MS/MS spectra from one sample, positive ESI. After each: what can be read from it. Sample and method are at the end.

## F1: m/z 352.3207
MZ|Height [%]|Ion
55.0547|6|C4H7+
57.0703|7|C4H9+
67.0546|5|C5H7+
69.0702|13|C5H9+
71.0858|5|C5H11+
81.0700|9|C6H9+
83.0856|13|C6H11+
88.0757|100|C4H10NO+
95.0855|10|C7H11+
97.1012|10|C7H13+
109.1012|6|C8H13+
111.1166|5|C8H15+
114.0549|7|
121.1012|6|C9H13+
135.1169|6|C10H15+
310.3098|14|
311.3137|7|
352.3206|69|C22H42NO2+ precursor
Interpretation: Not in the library, but it fragments like FA 18:1 amide of homoserine lactone offset by -13.9793 = +H2 -O. (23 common, 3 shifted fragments) Formula C22H41NO2, [M+H]+. The formula is firmer than the structure. tR 8.5 min.

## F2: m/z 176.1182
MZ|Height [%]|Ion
95.0604|3|C5H7N2+ loss of C5H7N
107.0604|2|C6H7N2+ loss of C4H7N
133.0756|2|C8H9N2+ loss of C2H5N
134.0710|7|C7H8N3+ loss of C3H6
135.0543|3|
135.0663|3|
135.0914|7|C8H11N2+ loss of C2H3N
136.0868|5|C7H10N3+ loss of C3H4
136.0991|2|C8H12N2+•
148.0870|7|C8H10N3+ loss of C2H4
153.0084|4|
153.9369|3|
153.9801|5|
158.0711|4|
159.0659|3|
159.0918|5|C10H11N2+ loss of NH3
161.0946|2|C9H11N3+•
176.1181|100|C10H14N3+ precursor
Interpretation: Composition C10H14N3+; not identified further. Confidence 0.99. tR 11.8 min.

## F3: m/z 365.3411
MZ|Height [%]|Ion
57.0703|9|C4H9+
59.0161|5|
69.0703|10|C5H9+
71.0860|19|C5H11+
83.0857|9|C6H11+
85.0280|6|C4H5O2+
95.0853|7|C7H11+
97.1010|9|C7H13+
101.0598|7|C5H9O2+
113.0597|100|C6H9O2+
365.3406|12|C24H45O2+ precursor
Interpretation: Composition C24H45O2+; not identified further. Confidence 0.98. tR 9.6 min.

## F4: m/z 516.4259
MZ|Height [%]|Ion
57.0704|35|C4H9+
69.0702|34|C5H9+
71.0858|38|C5H11+
81.0701|52|C6H9+
83.0855|40|C6H11+
95.0854|52|C7H11+
97.1009|46|C7H13+
107.0853|23|C8H11+
109.1013|44|C8H13+
111.1169|30|C8H15+
133.1012|22|C10H13+
155.1071|21|C9H15O2+
173.1173|38|C9H17O3+
245.2270|42|C18H29+
263.2369|45|C18H31O+
281.2470|48|C18H33O2+
299.2579|100|C18H35O3+
313.2737|27|C19H37O3+
Interpretation: Ion C29H58NO6+, likely [M+NH4]+ of C29H54O6; structure open. Confidence 0.95. tR 9.4 min.

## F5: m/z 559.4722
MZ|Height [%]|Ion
67.0545|32|C5H7+
69.0702|34|C5H9+
81.0702|67|C6H9+
83.0856|37|C6H11+
93.0700|13|C7H9+
95.0856|59|C7H11+
97.1012|28|C7H13+
105.0698|13|C8H9+
107.0854|28|C8H11+
109.1012|43|C8H13+
119.0855|29|C9H11+
121.1010|17|C9H13+
133.1011|13|C10H13+
135.1168|29|C10H15+
147.1170|14|C11H15+
149.1324|16|C11H17+
541.4600|15|C36H61O3+ loss of H2O
559.4724|100|C36H63O4+ precursor
Interpretation: Tentative composition C36H63O4+. Confidence 0.82. tR 8.7 min.

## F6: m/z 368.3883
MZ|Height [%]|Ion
57.0703|38|C4H9+
69.0701|6|C5H9+
71.0858|34|C5H11+
81.0700|5|C6H9+
83.0858|9|C6H11+
85.1013|5|C6H13+
96.9218|4|
111.8460|5|
179.9953|4|
256.2388|7|
256.2632|100|C16H34NO+
268.2259|4|
286.2624|5|
309.2781|7|
368.3882|27|C24H50NO+ precursor
Interpretation: C24H50NO+ fits the precursor and fragments; [M+H]+ of C24H49NO. Structure not assigned. tR 9.4 min.

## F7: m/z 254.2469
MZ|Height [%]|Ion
55.0547|23|C4H7+
57.0703|46|C4H9+
69.0702|53|C5H9+
71.0859|26|C5H11+
81.0700|26|C6H9+
83.0856|55|C6H11+
95.0856|53|C7H11+
97.1011|60|C7H13+
100.0755|11|C5H10NO+
107.0855|11|C8H11+
109.1009|25|C8H13+
111.1167|11|C8H15+
121.1010|10|C9H13+
123.1164|12|C9H15+
149.0118|10|
149.1326|23|
219.2109|29|C16H27+ loss of H2O + NH3
254.2473|100|C16H32NO+ precursor
Interpretation: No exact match. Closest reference: FA 22:1 amide ([M+H]+ 338.3417), shifted by -84.0939 (-C6H12). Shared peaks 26, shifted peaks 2. That gives C16H31NO ([M+H]+). Likely change: C6H12 fewer (shorter chain). The scaffold is a hypothesis. tR 8.1 min.

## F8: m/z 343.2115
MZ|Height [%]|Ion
67.0547|14|C5H7+
71.0858|32|C5H11+
75.0264|23|
79.0544|18|C6H7+
81.0701|18|C6H9+
93.0368|34|
93.0700|23|C7H9+
95.0855|26|C7H11+
99.0805|42|C6H11O+
107.0856|17|C8H11+
116.0526|13|
121.1012|34|C9H13+
135.1169|48|C10H15+
145.1012|26|C11H13+
163.1119|71|C11H15O+
181.1229|16|C11H17O2+
227.1279|100|C12H19O4+
283.2620|17|
Interpretation: Tentative composition C18H31O6+. Confidence 0.69. tR 8.9 min.

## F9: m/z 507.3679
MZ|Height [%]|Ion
67.0546|48|C5H7+
79.0544|44|C6H7+
81.0701|98|C6H9+
93.0700|69|C7H9+
95.0856|100|C7H11+
107.0491|30|C7H7O+
107.0855|46|C8H11+
119.0856|38|C9H11+
121.1012|73|C9H13+
133.1011|37|C10H13+
135.1167|77|C10H15+
145.1012|57|C11H13+
147.1169|32|C11H15+
163.1119|88|C11H15O+
211.1330|37|C12H19O3+
227.1279|93|C12H19O4+
471.3467|37|C30H47O4+ loss of 2 H2O
489.3558|33|C30H49O5+ loss of H2O
Interpretation: Composition C30H51O6+; not identified further. Confidence 0.99. tR 8.9 min.

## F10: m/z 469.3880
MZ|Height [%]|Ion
57.0704|42|C4H9+
69.0702|46|C5H9+
71.0858|27|C5H11+
81.0699|54|C6H9+
83.0856|55|C6H11+
85.0284|53|C4H5O2+
95.0855|58|C7H11+
97.1011|28|C7H13+
107.0854|28|C8H11+
109.1012|39|C8H13+
111.1166|23|C8H15+
121.1009|30|C9H13+
133.1008|30|C10H13+
135.1166|25|C10H15+
161.1321|23|C12H17+
291.2311|27|
415.3566|100|
433.3682|41|
Interpretation: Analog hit: MG 24:1 | [M+H]+ | delta +27.9949 | +CO. 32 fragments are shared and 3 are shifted. Formula C28H52O5, [M+H]+. The scaffold is a hypothesis. tR 8.3 min.

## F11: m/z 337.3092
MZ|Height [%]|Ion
55.0547|26|C4H7+
57.0704|31|C4H9+
67.0546|41|C5H7+
69.0702|63|C5H9+
71.0858|17|C5H11+
81.0700|70|C6H9+
83.0856|60|C6H11+
85.1011|12|C6H13+
93.0700|13|C7H9+
95.0855|100|C7H11+
97.1012|65|C7H13+
107.0854|16|C8H11+
109.1012|64|C8H13+
111.1169|28|C8H15+
123.1166|25|C9H15+
135.1167|19|C10H15+
137.1323|13|C10H17+
149.1324|13|C11H17+
Interpretation: Composition C22H41O2+; not identified further. Confidence 1.00. tR 8.3 min.

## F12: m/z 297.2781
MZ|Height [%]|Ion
55.0547|44|C4H7+
57.0704|70|C4H9+
67.0546|38|C5H7+
69.0702|100|C5H9+
71.0857|43|C5H11+
81.0701|88|C6H9+
83.0857|81|C6H11+
95.0856|98|C7H11+
97.1012|88|C7H13+
107.0856|48|C8H11+
109.1012|59|C8H13+
111.1168|50|C8H15+
121.1014|60|C9H13+
135.1167|59|C10H15+
149.1326|52|C11H17+
247.2418|67|C18H31+ loss of CH6O2
256.2637|61|
265.2520|50|C18H33O+ loss of CH4O
Interpretation: Composition C19H37O2+; not identified further. Confidence 1.00. tR 9.0 min.

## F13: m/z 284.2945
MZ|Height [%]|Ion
55.0548|5|C4H7+
57.0704|7|C4H9+
69.0703|10|C5H9+
70.0655|8|C4H8N+
71.0859|5|C5H11+
81.0698|3|C6H9+
83.0857|8|C6H11+
84.0810|11|C5H10N+
95.0857|3|C7H11+
97.1012|6|C7H13+
111.1168|2|C8H15+
116.9717|2|
232.9018|2|
233.8997|5|
238.8786|2|
261.8951|4|
266.2838|3|C18H36N+ loss of H2O
284.2946|100|C18H38NO+ precursor
Interpretation: Ion C18H38NO+, likely [M+H]+ of C18H37NO; structure open. Confidence 0.88. tR 9.1 min.
Chance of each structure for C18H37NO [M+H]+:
- N-octadecylidenehydroxylamine, CCCCCCCCCCCCCCCCCC=NO 0.18
- something else 0.82

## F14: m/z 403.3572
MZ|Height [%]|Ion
57.0704|17|C4H9+
67.0546|17|C5H7+
69.0702|13|C5H9+
71.0858|16|C5H11+
81.0700|28|C6H9+
83.0856|15|C6H11+
93.0700|26|C7H9+
95.0856|28|C7H11+
105.0699|16|C8H9+
107.0855|22|C8H11+
109.1015|17|C8H13+
119.0856|15|C9H11+
121.1016|19|C9H13+
135.1169|13|C10H15+
161.1323|15|C12H17+
163.1481|13|C12H19+
175.1480|13|C13H19+
403.3573|100|C27H47O2+ precursor
Interpretation: Composition C27H47O2+; not identified further. Confidence 1.00. tR 8.8 min.

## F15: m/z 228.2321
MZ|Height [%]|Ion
55.0548|8|C4H7+
57.0704|7|C4H9+
69.0702|12|C5H9+
70.0655|10|C4H8N+
71.0858|4|C5H11+
81.0700|3|C6H9+
83.0857|13|C6H11+
84.0809|14|C5H10N+
95.0854|3|C7H11+
97.1011|7|C7H13+
98.0963|3|C6H12N+
116.9519|5|
163.9650|2|
164.9846|8|
188.0006|7|
210.2214|3|C14H28N+ loss of H2O
211.1255|3|
228.2321|100|C14H30NO+ precursor
Interpretation: Ion C14H30NO+, likely [M+H]+ of C14H29NO; structure open. Confidence 0.87. tR 7.9 min.

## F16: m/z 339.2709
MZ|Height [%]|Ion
55.0545|8|C4H7+
57.0702|12|C4H9+
67.0543|12|C5H7+
69.0701|24|C5H9+
75.0262|15|C3H7S+
81.0700|18|C6H9+
83.0857|21|C6H11+
93.0365|14|C3H9OS+
93.0696|10|C7H9+
95.0855|24|C7H11+
97.1012|19|C7H13+
107.0852|10|C8H11+
109.1007|12|C8H13+
121.1007|12|C9H13+
123.1165|4|C9H15+
135.1160|8|C10H15+
149.1319|8|C11H17+
339.2701|100|C21H39OS+ precursor
Interpretation: The ion is best explained as C21H39OS+. tR 8.0 min.

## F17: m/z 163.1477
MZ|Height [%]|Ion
55.0548|4|C4H7+
67.0546|8|C5H7+ loss of C7H12
69.0702|9|C5H9+ loss of C7H10
79.0543|16|C6H7+ loss of C6H12
81.0700|39|C6H9+ loss of C6H10
83.0856|8|C6H11+ loss of C6H8
91.0541|3|C7H7+ loss of C5H12
93.0699|35|C7H9+ loss of C5H10
95.0855|33|C7H11+ loss of C5H8
100.0243|12|
107.0855|62|C8H11+ loss of C4H8
118.0349|3|
121.1012|55|C9H13+ loss of C3H6
121.9577|18|
122.0710|4|
123.0402|4|
135.1167|11|C10H15+ loss of C2H4
163.1481|100|C12H19+ precursor
Interpretation: Composition C12H19+; not identified further. Confidence 0.99. tR 7.8 min.

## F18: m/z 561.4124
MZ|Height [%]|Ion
81.0703|2|
95.0854|6|C7H11+
245.1512|4|C14H22NaO2+
339.2505|100|C18H36NaO4+
340.2532|7|
561.4120|88|C32H58NaO6+ precursor
Interpretation: Ion C32H58NaO6+, likely [M+Na]+ of C32H58O6; structure open. Confidence 0.94. tR 8.3 min.

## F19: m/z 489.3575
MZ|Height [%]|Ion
67.0546|59|C5H7+
81.0701|100|C6H9+
93.0699|65|C7H9+
95.0856|76|C7H11+
107.0856|31|C8H11+
109.1012|43|C8H13+
119.0856|37|C9H11+
121.1012|70|C9H13+
131.0853|33|C10H11+
133.1011|43|C10H13+
135.1169|59|C10H15+
145.1012|52|C11H13+
147.1167|37|C11H15+
163.1120|52|C11H15O+
211.1329|38|C12H19O3+
227.1275|38|C12H19O4+
471.3466|76|C30H47O4+ loss of H2O
489.3552|100|C30H49O5+ precursor
Interpretation: Composition C30H49O5+; not identified further. Confidence 1.00. tR 8.9 min.

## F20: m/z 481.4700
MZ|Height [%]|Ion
56.9372|5|
64.8817|6|
65.0395|7|C5H5+
68.9413|6|
71.0860|6|C5H11+
115.9640|25|
133.9743|9|
193.0734|8|
198.1850|12|C12H24NO+
215.2122|7|C12H27N2O+
223.7814|7|
225.2331|31|C14H29N2+
226.2166|100|C14H28NO+
243.2435|26|C14H31N2O+
281.2949|31|C18H37N2+
282.2781|84|C18H36NO+
299.3063|26|C18H39N2O+
310.3096|9|C20H40NO+
Interpretation: Ion C30H61N2O2+, likely [M+H]+ of C30H60N2O2; structure open. Confidence 0.93. tR 9.7 min.
Chance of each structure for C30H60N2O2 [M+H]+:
- CCCCCCCCCCCCCCCC(=O)NCCNC(=O)CCCCCCCCCCC (in silico) 0.18
- something else 0.82

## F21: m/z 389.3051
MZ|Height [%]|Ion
57.0704|10|C4H9+
67.0544|4|C5H7+
69.0702|5|C5H9+
71.0858|4|C5H11+
95.0856|5|C7H11+
109.0648|15|C7H9O+
119.0855|4|C9H11+
135.0809|4|C9H11O+
145.1011|5|C11H13+
161.0956|15|C11H13O+
165.0912|10|C10H13O2+
177.0914|22|C11H13O2+
203.1068|4|C13H15O2+
329.2835|6|C23H37O+ loss of C2H4O2
347.2956|6|C23H39O2+ loss of C2H2O
371.2947|52|C25H39O2+ loss of H2O
372.2970|10|
389.3065|100|C25H41O3+ precursor
Interpretation: Composition C25H41O3+; not identified further. Confidence 0.98. tR 9.1 min.

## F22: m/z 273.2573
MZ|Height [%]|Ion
69.0701|20|C5H9+
81.0700|16|C6H9+
83.0856|9|C6H11+
93.0699|11|C7H9+
95.0855|29|C7H11+
107.0855|22|C8H11+
109.1012|30|C8H13+
119.0856|8|C9H11+
121.1011|19|C9H13+
123.1168|11|C9H15+
133.1013|7|C10H13+
135.1168|11|C10H15+
149.1326|40|C11H17+
163.1480|100|C12H19+
177.1636|11|C13H21+ loss of C7H12
191.1793|11|C14H23+ loss of C6H10
217.1951|12|C16H25+ loss of C4H8
273.2574|51|C20H33+ precursor
Interpretation: Composition C20H33+; not identified further. Confidence 1.00. tR 8.2 min.

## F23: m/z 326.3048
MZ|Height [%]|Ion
57.0704|10|C4H9+
67.0545|2|C5H7+
69.0702|3|C5H9+
70.0656|2|C4H8N+
71.0858|7|C5H11+
81.0700|3|C6H9+
83.0855|4|C6H11+
85.1014|5|C6H13+
88.0757|100|C4H10NO+
95.0856|6|C7H11+
97.1011|2|C7H13+
109.1010|3|C8H13+
186.2218|3|
233.8998|2|
261.8937|4|
284.2944|29|
285.2974|10|
326.3052|47|C20H40NO2+ precursor
Interpretation: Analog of Palmitoylethanolamide (CCCCCCCCCCCCCCCC(=O)NCCO); mass difference +26.0157, +C2H2. 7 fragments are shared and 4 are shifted. Ion C20H40NO2+, neutral C20H39NO2. Treat the relationship as a lead only. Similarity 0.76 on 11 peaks. tR 8.3 min.

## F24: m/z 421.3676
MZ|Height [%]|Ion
57.0704|27|C4H9+
67.0546|22|C5H7+
69.0704|34|C5H9+
71.0859|21|C5H11+
81.0701|31|C6H9+
83.0857|29|C6H11+
95.0857|38|C7H11+
97.1013|17|C7H13+
105.0699|19|C8H9+
107.0853|18|C8H11+
109.1012|22|C8H13+
119.0856|22|C9H11+
121.1013|16|C9H13+
175.1482|10|C13H19+
357.2109|17|
385.3455|21|C27H45O+ loss of 2 H2O
403.3575|100|C27H47O2+ loss of H2O
404.3599|18|
Interpretation: Composition C27H49O3+; not identified further. Confidence 0.99. tR 8.8 min.

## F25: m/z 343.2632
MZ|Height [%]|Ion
81.0701|23|C6H9+
93.0699|19|C7H9+
95.0856|19|C7H11+
107.0855|15|C8H11+
109.1012|16|C8H13+
119.0855|20|C9H11+
121.1012|21|C9H13+
131.0856|20|C10H11+
133.1011|19|C10H13+
135.1168|17|C10H15+
145.1012|20|C11H13+
147.1168|17|C11H15+
159.1168|17|C12H15+
161.1325|19|C12H17+
173.1326|18|C13H17+
269.2260|16|C20H29+ loss of C3H6O2
311.2363|25|C22H31O+ loss of CH4O
343.2634|100|C23H35O2+ precursor
Interpretation: Composition C23H35O2+; not identified further. Confidence 1.00. tR 8.6 min.

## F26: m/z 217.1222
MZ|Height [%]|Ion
57.0704|43|C4H9+
133.0648|5|C9H9O+ loss of C5H8O
135.9263|3|
153.9368|3|
161.0597|100|C10H9O2+ loss of C4H8
162.0631|5|
217.1225|24|C14H17O2+ precursor
Interpretation: Composition C14H17O2+; not identified further. Confidence 1.00. tR 8.0 min.

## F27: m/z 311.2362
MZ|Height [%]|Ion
67.0545|7|C5H7+
69.0702|26|C5H9+
71.0858|17|C5H11+
72.0448|8|
73.0288|9|
81.0701|27|C6H9+
83.0856|23|C6H11+
95.0855|18|C7H11+
97.1013|15|C7H13+
107.0856|8|C8H11+
109.1014|7|C8H13+
121.1020|7|C9H13+
159.0802|8|C11H11O+
209.1330|7|C16H17+
237.1638|7|C18H21+ loss of C4H10O
270.2782|28|
293.2261|34|C22H29+ loss of H2O
311.2367|100|C22H31O+ precursor
Interpretation: Composition C22H31O+; not identified further. Confidence 0.97. May be an in-source fragment of F25. tR 8.7 min.

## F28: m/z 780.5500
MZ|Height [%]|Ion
59.0495|11|C3H7O+
86.0966|14|C5H12N+
124.9998|7|C2H6O4P+
184.0733|100|C5H15NO4P+
Interpretation: Lipid: PC 36:5 (C44H78NO8P, [M+H]+). tR 9.0 min.

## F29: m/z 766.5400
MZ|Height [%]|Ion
57.0339|9|C3H5O+
59.0496|100|C3H7O+
67.0545|7|C5H7+
81.0701|8|C6H9+
87.0444|10|C4H7O2+
89.0597|10|
101.0594|8|C5H9O2+
115.0755|8|C6H11O2+
117.0905|24|C6H13O2+
133.0855|8|
184.1863|7|
284.8889|7|
339.2878|12|
352.0188|7|
462.1631|8|
625.5161|14|
630.7269|7|
757.7222|8|
Interpretation: Composition C43H77NO8P+; not identified further. Confidence 0.92. tR 9.4 min.

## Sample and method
Organism or sample type: Mus musculus
Instrument: Q Exactive
Preparation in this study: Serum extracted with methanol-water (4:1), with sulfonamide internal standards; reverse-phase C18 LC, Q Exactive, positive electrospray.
Sample metadata: method: C18 reverse phase, positive mode, Q Exactive; strain: C57BL/6N; treatment: control (no sleep deprivation); material: serum; extract: methanol-water (4:1); health: healthy
Title: ONR Primary - plasma
